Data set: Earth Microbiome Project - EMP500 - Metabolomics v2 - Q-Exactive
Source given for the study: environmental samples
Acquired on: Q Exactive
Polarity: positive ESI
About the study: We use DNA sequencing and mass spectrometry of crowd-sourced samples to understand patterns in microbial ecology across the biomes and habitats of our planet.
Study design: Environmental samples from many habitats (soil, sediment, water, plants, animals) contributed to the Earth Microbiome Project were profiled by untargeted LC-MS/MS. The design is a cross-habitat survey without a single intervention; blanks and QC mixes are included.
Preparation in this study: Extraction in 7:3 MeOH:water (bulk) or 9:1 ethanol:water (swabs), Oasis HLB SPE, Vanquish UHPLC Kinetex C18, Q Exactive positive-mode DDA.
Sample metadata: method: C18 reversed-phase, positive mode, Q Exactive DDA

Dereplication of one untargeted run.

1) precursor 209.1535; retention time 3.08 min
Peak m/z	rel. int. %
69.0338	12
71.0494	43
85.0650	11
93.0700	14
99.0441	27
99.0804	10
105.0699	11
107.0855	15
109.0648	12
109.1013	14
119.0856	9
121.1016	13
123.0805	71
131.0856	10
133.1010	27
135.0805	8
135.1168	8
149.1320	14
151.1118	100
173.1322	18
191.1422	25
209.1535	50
Composition C13H21O2+; not identified further.
Assigned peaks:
- 69.0338 = C4H5O+
- 71.0494 = C4H7O+
- 85.0650 = C5H9O+
- 93.0700 = C7H9+
- 99.0441 = C5H7O2+
- 99.0804 = C6H11O+
- 105.0699 = C8H9+
- 107.0855 = C8H11+
- 109.0648 = C7H9O+
- 109.1013 = C8H13+
- 119.0856 = C9H11+ loss of C4H10O2
- 121.1016 = C9H13+ loss of C4H8O2
- 123.0805 = C8H11O+ loss of C5H10O
- 131.0856 = C10H11+ loss of C3H10O2
- 133.1010 = C10H13+ loss of C3H8O2
- 135.0805 = C9H11O+ loss of C4H10O
- 135.1168 = C10H15+ loss of C3H6O2
- 149.1320 = C11H17+ loss of C2H4O2
- 151.1118 = C10H15O+ loss of C3H6O
- 173.1322 = C13H17+ loss of 2 H2O
- 191.1422 = C13H19O+ loss of H2O
- 209.1535 = precursor

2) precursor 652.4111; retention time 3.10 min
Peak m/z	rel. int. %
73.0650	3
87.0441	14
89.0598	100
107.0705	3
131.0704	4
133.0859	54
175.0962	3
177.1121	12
Level 3: C28H58O15 | [M+NH4]+ | HO-PEG14-OH or isomer | C(COCCO)OCCOCCOCCOCCOCCOCCOCCOCCOCCOCCOCCOCCO.
Assigned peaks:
- 73.0650 = C4H9O+
- 87.0441 = C4H7O2+
- 89.0598 = C4H9O2+
- 131.0704 = C6H11O3+
- 133.0859 = C6H13O3+
- 175.0962 = C8H15O4+
- 177.1121 = C8H17O4+

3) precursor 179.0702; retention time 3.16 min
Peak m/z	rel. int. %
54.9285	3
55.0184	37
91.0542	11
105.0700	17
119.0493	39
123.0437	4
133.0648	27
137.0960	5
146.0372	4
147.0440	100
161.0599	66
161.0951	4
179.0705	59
C10H10O3, seen as [M+H]+. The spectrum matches Coniferyl aldehyde, c1(C=CC=O)ccc(O)c(OC)c1 (MSI level 2).
Assigned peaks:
- 55.0184 = C3H3O+
- 91.0542 = C7H7+ benzyl/tropylium
- 105.0700 = C8H9+ loss of C2H2O3
- 119.0493 = C8H7O+ loss of C2H4O2
- 123.0437 = C7H7O2+ loss of C3H4O
- 133.0648 = C9H9O+ loss of CH2O2
- 147.0440 = C9H7O2+ coumaroyl acylium
- 161.0599 = C10H9O2+ loss of H2O
- 179.0705 = precursor

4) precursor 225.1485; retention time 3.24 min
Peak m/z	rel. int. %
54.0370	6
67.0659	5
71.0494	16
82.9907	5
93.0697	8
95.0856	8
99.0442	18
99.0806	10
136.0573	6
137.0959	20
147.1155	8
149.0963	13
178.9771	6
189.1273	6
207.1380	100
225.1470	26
C13H21O3+; most likely C13H20O3 as [M+H]+. No structure assigned.
Assigned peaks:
- 71.0494 = C4H7O+
- 93.0697 = C7H9+
- 95.0856 = C7H11+
- 99.0442 = C5H7O2+
- 99.0806 = C6H11O+
- 137.0959 = C9H13O+ loss of C4H8O2
- 149.0963 = C10H13O+ loss of C3H8O2
- 189.1273 = C13H17O+ loss of 2 H2O
- 207.1380 = C13H19O2+ loss of H2O
- 225.1470 = precursor

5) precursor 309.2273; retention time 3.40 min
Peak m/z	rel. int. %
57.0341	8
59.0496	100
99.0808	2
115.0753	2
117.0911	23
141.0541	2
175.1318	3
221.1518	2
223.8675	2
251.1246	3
C15H33O6+; most likely C15H32O6 as [M+H]+. No structure assigned.
Assigned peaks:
- 57.0341 = C3H5O+
- 59.0496 = C3H7O+
- 117.0911 = C6H13O2+
Ranked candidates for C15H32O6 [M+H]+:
- PPG (5), CC(O)COC(C)COC(C)COC(C)COC(C)CO, p=0.28
- CC(O)COCC(C)OC(C)COCC(C)OC(C)CO, p=0.08
- CC(O)COC(C)COCC(C)OCC(C)OCC(C)O, p=0.04
- OCCCOCCCOCCCOCCCOCCCO, p=0.03
- something else, p=0.57

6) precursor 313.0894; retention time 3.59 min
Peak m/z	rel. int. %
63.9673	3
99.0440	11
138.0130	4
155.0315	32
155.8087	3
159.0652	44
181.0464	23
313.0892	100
C12H18NaO8+; most likely C12H18O8 as [M+Na]+. No structure assigned.
Assigned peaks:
- 99.0440 = C5H7O2+
- 155.0315 = C5H8NaO4+
- 159.0652 = C7H11O4+
- 181.0464 = C7H10NaO4+
- 313.0892 = precursor
Ranked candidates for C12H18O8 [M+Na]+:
- COC(=O)CCC(=O)OCCOC(=O)CCC(=O)OC, p=0.17
- 2-(2-acetyloxypropanoyloxy)ethyl 2-acetyloxypropanoate, CC(=O)OC(C)C(=O)OCCOC(=O)C(C)OC(C)=O, p=0.11
- 2,3-diacetyloxypropyl 2-acetyloxypropanoate, CC(=O)OCC(COC(=O)C(C)OC(C)=O)OC(C)=O, p=0.10
- 2-(3-acetyloxypropanoyloxy)ethyl 3-acetyloxypropanoate, CC(=O)OCCC(=O)OCCOC(=O)CCOC(C)=O, p=0.09
- something else, p=0.53

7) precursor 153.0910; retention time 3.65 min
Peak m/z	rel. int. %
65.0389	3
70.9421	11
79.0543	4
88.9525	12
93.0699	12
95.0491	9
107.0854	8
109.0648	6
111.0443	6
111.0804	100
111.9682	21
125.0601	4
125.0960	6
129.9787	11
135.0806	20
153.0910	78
Composition C9H13O2+; not identified further.
Assigned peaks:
- 93.0699 = C7H9+ loss of C2H4O2
- 95.0491 = C6H7O+ loss of C3H6O
- 107.0854 = C8H11+ loss of CH2O2
- 109.0648 = C7H9O+ loss of C2H4O
- 111.0443 = C6H7O2+ loss of C3H6
- 111.0804 = C7H11O+ loss of C2H2O
- 125.0601 = C7H9O2+ loss of C2H4
- 125.0960 = C8H13O+ loss of CO
- 135.0806 = C9H11O+ loss of H2O
- 153.0910 = precursor

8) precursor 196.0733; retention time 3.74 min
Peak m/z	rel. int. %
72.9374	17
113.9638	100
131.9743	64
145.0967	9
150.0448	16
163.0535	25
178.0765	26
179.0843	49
Unassigned.
